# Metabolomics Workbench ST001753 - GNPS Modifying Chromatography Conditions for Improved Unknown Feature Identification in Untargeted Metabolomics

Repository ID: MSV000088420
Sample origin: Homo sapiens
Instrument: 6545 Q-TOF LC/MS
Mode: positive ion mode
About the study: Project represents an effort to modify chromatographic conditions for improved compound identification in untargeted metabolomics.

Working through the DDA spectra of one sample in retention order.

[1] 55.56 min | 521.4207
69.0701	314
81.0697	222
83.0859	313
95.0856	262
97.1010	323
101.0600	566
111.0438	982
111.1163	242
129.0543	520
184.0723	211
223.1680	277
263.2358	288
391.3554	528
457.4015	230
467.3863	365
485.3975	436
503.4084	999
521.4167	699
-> Formula only (level 4): ion C32H57O5+; adduct uncertain.
Peak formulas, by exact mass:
  69.0701 = C5H9+
  81.0697 = C6H9+
  83.0859 = C6H11+
  95.0856 = C7H11+
  97.1010 = C7H13+
  101.0600 = C5H9O2+
  111.0438 = C6H7O2+
  111.1163 = C8H15+
  129.0543 = C6H9O3+
  184.0723 = C9H12O4+•
  223.1680 = C14H23O2+
  263.2358 = C18H31O+
  391.3554 = C26H47O2+
  457.4015 = C31H53O2+ loss of CH2O2 + H2O
  467.3863 = C32H51O2+ loss of 3 H2O
  485.3975 = C32H53O3+ loss of 2 H2O
  503.4084 = C32H55O4+ loss of H2O
  521.4167 = precursor

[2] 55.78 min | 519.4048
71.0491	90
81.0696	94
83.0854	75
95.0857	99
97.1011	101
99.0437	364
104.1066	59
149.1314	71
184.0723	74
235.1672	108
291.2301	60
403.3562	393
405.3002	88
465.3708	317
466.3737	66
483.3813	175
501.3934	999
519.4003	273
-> Composition C32H55O5+; not identified further. (p = 0.96).
Peak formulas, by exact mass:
  71.0491 = C4H7O+
  81.0696 = C6H9+
  83.0854 = C6H11+
  95.0857 = C7H11+
  97.1011 = C7H13+
  99.0437 = C5H7O2+
  149.1314 = C11H17+
  291.2301 = C19H31O2+
  403.3562 = C27H47O2+
  405.3002 = C25H41O4+
  465.3708 = C32H49O2+ loss of 3 H2O
  483.3813 = C32H51O3+ loss of 2 H2O
  501.3934 = C32H53O4+ loss of H2O
  519.4003 = precursor

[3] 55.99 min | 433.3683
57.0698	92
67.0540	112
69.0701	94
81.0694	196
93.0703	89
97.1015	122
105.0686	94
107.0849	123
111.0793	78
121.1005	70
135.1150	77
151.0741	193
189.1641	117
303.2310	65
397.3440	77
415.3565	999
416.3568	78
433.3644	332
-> Composition C28H49O3+; not identified further. (p = 0.98).
Peak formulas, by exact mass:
  57.0698 = C4H9+
  67.0540 = C5H7+
  69.0701 = C5H9+
  81.0694 = C6H9+
  93.0703 = C7H9+
  97.1015 = C7H13+
  107.0849 = C8H11+
  111.0793 = C7H11O+
  121.1005 = C9H13+
  151.0741 = C9H11O2+
  189.1641 = C14H21+
  303.2310 = C20H31O2+
  397.3440 = C28H45O+ loss of 2 H2O
  415.3565 = C28H47O2+ loss of H2O
  433.3644 = precursor

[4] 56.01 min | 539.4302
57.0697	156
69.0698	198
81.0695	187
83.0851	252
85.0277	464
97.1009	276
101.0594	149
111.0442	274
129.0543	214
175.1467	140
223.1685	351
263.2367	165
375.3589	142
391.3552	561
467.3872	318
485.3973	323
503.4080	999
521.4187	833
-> Tentative composition C32H59O6+. (p = 0.87).
Peak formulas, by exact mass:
  57.0697 = C4H9+
  69.0698 = C5H9+
  81.0695 = C6H9+
  83.0851 = C6H11+
  85.0277 = C4H5O2+
  97.1009 = C7H13+
  101.0594 = C5H9O2+
  111.0442 = C6H7O2+
  129.0543 = C6H9O3+
  223.1685 = C14H23O2+
  263.2367 = C18H31O+
  391.3552 = C26H47O2+
  467.3872 = C32H51O2+ loss of H8O4
  485.3973 = C32H53O3+ loss of 3 H2O
  503.4080 = C32H55O4+ loss of 2 H2O
  521.4187 = C32H57O5+ loss of H2O

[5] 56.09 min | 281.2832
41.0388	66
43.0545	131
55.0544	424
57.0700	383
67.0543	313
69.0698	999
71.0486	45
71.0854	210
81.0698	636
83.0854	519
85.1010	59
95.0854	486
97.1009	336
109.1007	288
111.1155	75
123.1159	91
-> Composition C19H37O+; not identified further. (p = 1.00).
Peak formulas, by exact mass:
  41.0388 = C3H5+
  43.0545 = C3H7+
  55.0544 = C4H7+
  57.0700 = C4H9+
  67.0543 = C5H7+
  69.0698 = C5H9+
  71.0486 = C4H7O+
  71.0854 = C5H11+
  81.0698 = C6H9+
  83.0854 = C6H11+
  85.1010 = C6H13+
  95.0854 = C7H11+
  97.1009 = C7H13+
  109.1007 = C8H13+
  123.1159 = C9H15+

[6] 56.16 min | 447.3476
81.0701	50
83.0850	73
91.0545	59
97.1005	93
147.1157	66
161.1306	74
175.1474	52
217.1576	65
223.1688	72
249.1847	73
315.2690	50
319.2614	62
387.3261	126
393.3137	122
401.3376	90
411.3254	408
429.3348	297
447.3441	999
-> Composition C28H47O4+; not identified further. (p = 0.97).
Peak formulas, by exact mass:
  81.0701 = C6H9+
  83.0850 = C6H11+
  91.0545 = C7H7+
  97.1005 = C7H13+
  147.1157 = C11H15+
  175.1474 = C13H19+
  217.1576 = C15H21O+
  223.1688 = C14H23O2+
  249.1847 = C16H25O2+
  315.2690 = C22H35O+
  319.2614 = C21H35O2+
  387.3261 = C26H43O2+ loss of C2H4O2
  393.3137 = C28H41O+ loss of 3 H2O
  411.3254 = C28H43O2+ loss of 2 H2O
  429.3348 = C28H45O3+ loss of H2O
  447.3441 = precursor

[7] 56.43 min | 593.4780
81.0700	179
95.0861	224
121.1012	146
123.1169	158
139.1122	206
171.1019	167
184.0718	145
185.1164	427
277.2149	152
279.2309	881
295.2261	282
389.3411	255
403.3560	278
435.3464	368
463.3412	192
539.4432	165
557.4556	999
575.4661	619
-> Tentative composition C36H65O6+. (p = 0.74).
Peak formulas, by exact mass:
  81.0700 = C6H9+
  95.0861 = C7H11+
  121.1012 = C9H13+
  123.1169 = C9H15+
  139.1122 = C9H15O+
  171.1019 = C9H15O3+
  184.0718 = C9H12O4+•
  185.1164 = C10H17O3+
  277.2149 = C18H29O2+
  279.2309 = C18H31O2+
  295.2261 = C18H31O3+
  389.3411 = C26H45O2+
  403.3560 = C27H47O2+
  435.3464 = C27H47O4+
  463.3412 = C28H47O5+
  539.4432 = C36H59O3+ loss of 3 H2O
  557.4556 = C36H61O4+ loss of 2 H2O
  575.4661 = C36H63O5+ loss of H2O

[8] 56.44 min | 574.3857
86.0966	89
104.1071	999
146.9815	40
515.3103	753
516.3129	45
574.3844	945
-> C28H58NNaO7P+; most likely C28H58NO7P as [M+Na]+. No structure assigned. (p = 0.98).
Peak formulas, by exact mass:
  86.0966 = C5H12N+
  104.1071 = C5H14NO+
  146.9815 = C2H5NaO4P+
  515.3103 = C25H49NaO7P+ loss of C3H9N
  574.3844 = precursor

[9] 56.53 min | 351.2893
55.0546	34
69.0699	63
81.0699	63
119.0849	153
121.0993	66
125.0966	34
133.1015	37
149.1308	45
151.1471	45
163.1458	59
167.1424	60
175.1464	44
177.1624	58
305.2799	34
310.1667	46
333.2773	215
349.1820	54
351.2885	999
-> Composition C22H39O3+; not identified further. (p = 0.98).
Peak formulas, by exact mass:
  55.0546 = C4H7+
  69.0699 = C5H9+
  81.0699 = C6H9+
  119.0849 = C9H11+
  125.0966 = C8H13O+
  133.1015 = C10H13+
  151.1471 = C11H19+
  167.1424 = C11H19O+
  333.2773 = C22H37O2+ loss of H2O
  351.2885 = precursor

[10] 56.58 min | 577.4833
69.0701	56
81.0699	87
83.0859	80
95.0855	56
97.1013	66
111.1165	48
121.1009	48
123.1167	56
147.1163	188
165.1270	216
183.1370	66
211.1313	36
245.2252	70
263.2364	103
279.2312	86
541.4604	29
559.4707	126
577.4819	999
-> Tentative composition C36H65O5+. (p = 0.65).
Peak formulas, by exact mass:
  69.0701 = C5H9+
  81.0699 = C6H9+
  83.0859 = C6H11+
  95.0855 = C7H11+
  97.1013 = C7H13+
  111.1165 = C8H15+
  121.1009 = C9H13+
  123.1167 = C9H15+
  147.1163 = C11H15+
  165.1270 = C11H17O+
  183.1370 = C11H19O2+
  245.2252 = C18H29+
  263.2364 = C18H31O+
  279.2312 = C18H31O2+
  541.4604 = C36H61O3+ loss of 2 H2O
  559.4707 = C36H63O4+ loss of H2O
  577.4819 = precursor

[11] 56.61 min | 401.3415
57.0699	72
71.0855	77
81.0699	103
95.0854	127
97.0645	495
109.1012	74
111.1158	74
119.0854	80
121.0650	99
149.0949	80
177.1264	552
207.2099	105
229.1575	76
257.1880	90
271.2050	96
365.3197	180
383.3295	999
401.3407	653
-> [M+H]+ of C27H44O2. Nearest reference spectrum 7-alpha-hydroxy-4-cholesten-3-one, C1(C(C)CCCC(C)C)CCC2C3C(O)CC4=CC(=O)CCC4(C)C3CCC12C; the fit is partial, so an isomer is as likely. The spectrum does not separate it from 7alpha-Hydroxy-4-cholesten-3-one (CC(C)CCCC(C)C1CCC2C3C(O)C=C4CC(=O)CCC4(C)C3CCC12C).
Peak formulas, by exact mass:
  71.0855 = C5H11+
  81.0699 = C6H9+
  95.0854 = C7H11+
  97.0645 = C6H9O+
  109.1012 = C8H13+
  111.1158 = C8H15+
  119.0854 = C9H11+
  121.0650 = C8H9O+
  149.0949 = C10H13O+
  177.1264 = C12H17O+
  207.2099 = C15H27+
  229.1575 = C16H21O+
  271.2050 = C19H27O+
  365.3197 = C27H41+ loss of 2 H2O
  383.3295 = C27H43O+ loss of H2O
  401.3407 = precursor

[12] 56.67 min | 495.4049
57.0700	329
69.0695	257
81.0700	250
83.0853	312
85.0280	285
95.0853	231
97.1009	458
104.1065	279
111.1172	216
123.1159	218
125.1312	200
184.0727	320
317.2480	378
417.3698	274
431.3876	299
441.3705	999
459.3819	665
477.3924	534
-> Level 4: C30H55O5+.
Peak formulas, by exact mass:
  57.0700 = C4H9+
  69.0695 = C5H9+
  81.0700 = C6H9+
  83.0853 = C6H11+
  85.0280 = C4H5O2+
  95.0853 = C7H11+
  97.1009 = C7H13+
  111.1172 = C8H15+
  123.1159 = C9H15+
  125.1312 = C9H17+
  184.0727 = C9H12O4+•
  417.3698 = C28H49O2+ loss of C2H6O3
  431.3876 = C29H51O2+ loss of CH2O2 + H2O
  441.3705 = C30H49O2+ loss of 3 H2O
  459.3819 = C30H51O3+ loss of 2 H2O
  477.3924 = C30H53O4+ loss of H2O

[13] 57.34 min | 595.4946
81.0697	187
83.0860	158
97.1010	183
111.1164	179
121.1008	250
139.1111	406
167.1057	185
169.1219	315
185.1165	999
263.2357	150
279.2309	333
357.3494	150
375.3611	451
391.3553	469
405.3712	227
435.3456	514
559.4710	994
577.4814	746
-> Tentative composition C36H67O6+. (p = 0.73).
Peak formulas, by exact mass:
  81.0697 = C6H9+
  83.0860 = C6H11+
  97.1010 = C7H13+
  111.1164 = C8H15+
  121.1008 = C9H13+
  139.1111 = C9H15O+
  167.1057 = C10H15O2+
  169.1219 = C10H17O2+
  185.1165 = C10H17O3+
  263.2357 = C18H31O+
  279.2309 = C18H31O2+
  357.3494 = C26H45+
  375.3611 = C26H47O+
  391.3553 = C26H47O2+
  405.3712 = C27H49O2+
  435.3456 = C27H47O4+
  559.4710 = C36H63O4+ loss of 2 H2O
  577.4814 = C36H65O5+ loss of H2O

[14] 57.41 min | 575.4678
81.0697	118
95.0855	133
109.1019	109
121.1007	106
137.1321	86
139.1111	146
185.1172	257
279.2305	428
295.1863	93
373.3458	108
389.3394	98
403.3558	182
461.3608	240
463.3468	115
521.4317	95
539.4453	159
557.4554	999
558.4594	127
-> Tentative composition C36H63O5+. This ion alone may not settle the call. (p = 0.68).
Peak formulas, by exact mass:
  81.0697 = C6H9+
  95.0855 = C7H11+
  109.1019 = C8H13+
  121.1007 = C9H13+
  137.1321 = C10H17+
  139.1111 = C9H15O+
  185.1172 = C10H17O3+
  279.2305 = C18H31O2+
  373.3458 = C26H45O+
  389.3394 = C26H45O2+
  403.3558 = C27H47O2+
  461.3608 = C29H49O4+
  521.4317 = C36H57O2+ loss of 3 H2O
  539.4453 = C36H59O3+ loss of 2 H2O
  557.4554 = C36H61O4+ loss of H2O

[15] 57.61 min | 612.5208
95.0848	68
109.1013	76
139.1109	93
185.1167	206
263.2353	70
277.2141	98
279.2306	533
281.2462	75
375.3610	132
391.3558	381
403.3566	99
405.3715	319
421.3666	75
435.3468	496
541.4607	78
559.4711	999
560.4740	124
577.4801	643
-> C36H70NO6+; most likely C36H66O6 as [M+NH4]+. No structure assigned. (p = 0.93).
Peak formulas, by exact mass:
  95.0848 = C7H11+
  109.1013 = C8H13+
  139.1109 = C9H15O+
  185.1167 = C10H17O3+
  263.2353 = C18H31O+
  279.2306 = C18H31O2+
  281.2462 = C18H33O2+
  375.3610 = C26H47O+
  391.3558 = C26H47O2+
  405.3715 = C27H49O2+
  421.3666 = C27H49O3+
  541.4607 = C36H61O3+ loss of H9NO3
  559.4711 = C36H63O4+ loss of 2 H2O + NH3
  577.4801 = C36H65O5+ loss of H2O + NH3

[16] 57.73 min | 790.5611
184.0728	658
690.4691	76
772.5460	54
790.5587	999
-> C42H81NO10P+; most likely C42H80NO10P as [M+H]+. No structure assigned. Likely class: Glycerophospholipids. (p = 0.92).
Peak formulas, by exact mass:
  184.0728 = C5H15NO4P+
  690.4691 = C36H69NO9P+
  772.5460 = C42H79NO9P+ loss of H2O
  790.5587 = precursor

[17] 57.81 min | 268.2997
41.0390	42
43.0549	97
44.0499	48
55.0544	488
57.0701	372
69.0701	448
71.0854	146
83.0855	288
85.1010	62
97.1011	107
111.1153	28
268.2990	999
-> Composition C18H38N+; not identified further. (p = 1.00).
Peak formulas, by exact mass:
  41.0390 = C3H5+
  43.0549 = C3H7+
  44.0499 = C2H6N+
  55.0544 = C4H7+
  57.0701 = C4H9+
  69.0701 = C5H9+
  71.0854 = C5H11+
  83.0855 = C6H11+
  85.1010 = C6H13+
  97.1011 = C7H13+
  268.2990 = precursor

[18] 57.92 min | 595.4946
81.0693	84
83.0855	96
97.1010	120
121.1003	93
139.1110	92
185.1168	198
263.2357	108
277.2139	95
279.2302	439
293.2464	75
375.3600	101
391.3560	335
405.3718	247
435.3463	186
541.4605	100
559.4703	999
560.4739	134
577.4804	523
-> Tentative composition C36H67O6+. (p = 0.73).
Peak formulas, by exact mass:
  81.0693 = C6H9+
  83.0855 = C6H11+
  97.1010 = C7H13+
  121.1003 = C9H13+
  139.1110 = C9H15O+
  185.1168 = C10H17O3+
  263.2357 = C18H31O+
  279.2302 = C18H31O2+
  293.2464 = C19H33O2+
  375.3600 = C26H47O+
  391.3560 = C26H47O2+
  405.3718 = C27H49O2+
  435.3463 = C27H47O4+
  541.4605 = C36H61O3+ loss of 3 H2O
  559.4703 = C36H63O4+ loss of 2 H2O
  577.4804 = C36H65O5+ loss of H2O

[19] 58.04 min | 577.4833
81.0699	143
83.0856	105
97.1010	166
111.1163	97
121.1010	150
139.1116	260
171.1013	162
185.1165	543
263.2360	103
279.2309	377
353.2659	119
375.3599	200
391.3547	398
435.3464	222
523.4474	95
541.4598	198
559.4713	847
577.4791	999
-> Tentative composition C36H65O5+. (p = 0.71).
Peak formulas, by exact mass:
  81.0699 = C6H9+
  83.0856 = C6H11+
  97.1010 = C7H13+
  111.1163 = C8H15+
  121.1010 = C9H13+
  139.1116 = C9H15O+
  171.1013 = C9H15O3+
  185.1165 = C10H17O3+
  263.2360 = C18H31O+
  279.2309 = C18H31O2+
  375.3599 = C26H47O+
  391.3547 = C26H47O2+
  435.3464 = C27H47O4+
  523.4474 = C36H59O2+ loss of 3 H2O
  541.4598 = C36H61O3+ loss of 2 H2O
  559.4713 = C36H63O4+ loss of H2O
  577.4791 = precursor

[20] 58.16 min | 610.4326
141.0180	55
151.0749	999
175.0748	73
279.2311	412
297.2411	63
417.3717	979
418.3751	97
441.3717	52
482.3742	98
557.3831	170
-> C34H60NO8+; most likely C34H56O8 as [M+NH4]+. No structure assigned. Likely class: Prenol lipids. (p = 0.95).
Peak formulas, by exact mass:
  141.0180 = C6H5O4+
  151.0749 = C9H11O2+
  175.0748 = C11H11O2+
  279.2311 = C18H31O2+
  297.2411 = C18H33O3+
  417.3717 = C28H49O2+
  441.3717 = C30H49O2+
  557.3831 = C34H53O6+ loss of 2 H2O + NH3
Structure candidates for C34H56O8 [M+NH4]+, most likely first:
  Cc1c(OC2OC(C(=O)O)C(O)C(O)C2O)cc2c(c1C)OC(C)(CCCC(C)CCCC(C)CCCC(C)C)CC2 (in silico) (0.13)
  none of these (0.87)

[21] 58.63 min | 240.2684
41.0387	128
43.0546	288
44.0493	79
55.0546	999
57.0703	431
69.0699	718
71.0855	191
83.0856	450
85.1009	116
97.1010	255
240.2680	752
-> Composition C16H34N+; not identified further. (p = 1.00).
Peak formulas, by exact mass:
  41.0387 = C3H5+
  43.0546 = C3H7+
  44.0493 = C2H6N+
  55.0546 = C4H7+
  57.0703 = C4H9+
  69.0699 = C5H9+
  71.0855 = C5H11+
  83.0856 = C6H11+
  85.1009 = C6H13+
  97.1010 = C7H13+
  240.2680 = precursor

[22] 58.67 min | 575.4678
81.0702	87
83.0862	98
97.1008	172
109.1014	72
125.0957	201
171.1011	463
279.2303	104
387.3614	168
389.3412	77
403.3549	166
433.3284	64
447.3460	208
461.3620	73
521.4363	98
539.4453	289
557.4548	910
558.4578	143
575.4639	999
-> Composition C36H63O5+; not identified further. (p = 0.95).
Peak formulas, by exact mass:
  81.0702 = C6H9+
  83.0862 = C6H11+
  97.1008 = C7H13+
  109.1014 = C8H13+
  125.0957 = C8H13O+
  171.1011 = C9H15O3+
  279.2303 = C18H31O2+
  387.3614 = C27H47O+
  389.3412 = C26H45O2+
  403.3549 = C27H47O2+
  433.3284 = C27H45O4+
  447.3460 = C28H47O4+
  461.3620 = C29H49O4+
  521.4363 = C36H57O2+ loss of 3 H2O
  539.4453 = C36H59O3+ loss of 2 H2O
  557.4548 = C36H61O4+ loss of H2O
  575.4639 = precursor

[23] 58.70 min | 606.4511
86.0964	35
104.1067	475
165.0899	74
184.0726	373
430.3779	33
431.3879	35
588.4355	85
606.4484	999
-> LPC 24:1, C32H64NO7P, [M+H]+; lysophosphatidylcholine by its class-specific fragments.
Peak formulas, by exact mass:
  86.0964 = C5H12N+
  104.1067 = C5H14NO+
  165.0899 = C10H13O2+
  184.0726 = C5H15NO4P+
  431.3879 = C29H51O2+
  588.4355 = C32H63NO6P+ loss of H2O
  606.4484 = precursor

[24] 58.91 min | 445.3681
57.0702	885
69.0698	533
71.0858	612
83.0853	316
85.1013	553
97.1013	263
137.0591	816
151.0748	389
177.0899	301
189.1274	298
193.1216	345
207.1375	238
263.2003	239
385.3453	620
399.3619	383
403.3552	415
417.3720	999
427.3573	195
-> Composition C29H49O3+; not identified further. (p = 0.92).
Peak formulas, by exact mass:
  57.0702 = C4H9+
  69.0698 = C5H9+
  71.0858 = C5H11+
  83.0853 = C6H11+
  85.1013 = C6H13+
  97.1013 = C7H13+
  137.0591 = C8H9O2+
  151.0748 = C9H11O2+
  177.0899 = C11H13O2+
  189.1274 = C13H17O+
  193.1216 = C12H17O2+
  207.1375 = C13H19O2+
  263.2003 = C17H27O2+
  385.3453 = C27H45O+ loss of C2H4O2
  399.3619 = C28H47O+ loss of CH2O2
  403.3552 = C27H47O2+ loss of C2H2O
  417.3720 = C28H49O2+ loss of CO
  427.3573 = C29H47O2+ loss of H2O

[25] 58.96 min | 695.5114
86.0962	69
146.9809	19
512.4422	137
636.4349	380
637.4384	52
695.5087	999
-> C37H73N2NaO6P+; most likely C37H73N2O6P as [M+Na]+. No structure assigned. Likely class: Sphingolipids. (p = 0.97).
Peak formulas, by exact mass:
  86.0962 = C5H12N+
  146.9809 = C2H5NaO4P+
  512.4422 = C32H59NNaO2+
  636.4349 = C34H64NNaO6P+ loss of C3H9N
  695.5087 = precursor

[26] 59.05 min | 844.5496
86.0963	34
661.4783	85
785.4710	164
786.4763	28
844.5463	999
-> Lipid PC 38:6;O (C46H80NO9P, [M+Na]+); chains and positions are not fixed. (p = 0.94).
Peak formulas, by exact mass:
  86.0963 = C5H12N+
  785.4710 = C43H71NaO9P+ loss of C3H9N
  844.5463 = precursor

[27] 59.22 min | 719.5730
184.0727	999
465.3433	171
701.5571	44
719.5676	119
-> C39H80N2O7P+; most likely C39H79N2O7P as [M+H]+. No structure assigned. (p = 0.91).
Peak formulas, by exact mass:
  184.0727 = C5H15NO4P+
  465.3433 = C23H50N2O5P+
  701.5571 = C39H78N2O6P+ loss of H2O
  719.5676 = precursor

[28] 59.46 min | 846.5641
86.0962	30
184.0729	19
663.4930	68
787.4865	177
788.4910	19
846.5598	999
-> Lipid PC 38:5;O (C46H82NO9P, [M+Na]+); chains and positions are not fixed. (p = 0.96).
Peak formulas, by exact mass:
  86.0962 = C5H12N+
  787.4865 = C43H73NaO9P+ loss of C3H9N
  846.5598 = precursor

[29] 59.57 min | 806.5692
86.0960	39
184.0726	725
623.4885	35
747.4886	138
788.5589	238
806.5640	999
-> Lipid PC 38:6 (C46H80NO8P, [M+H]+); chains and positions are not fixed. (p = 0.94).
Peak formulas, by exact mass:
  86.0960 = C5H12N+
  184.0726 = C5H15NO4P+
  788.5589 = C46H79NO7P+ loss of H2O
  806.5640 = precursor
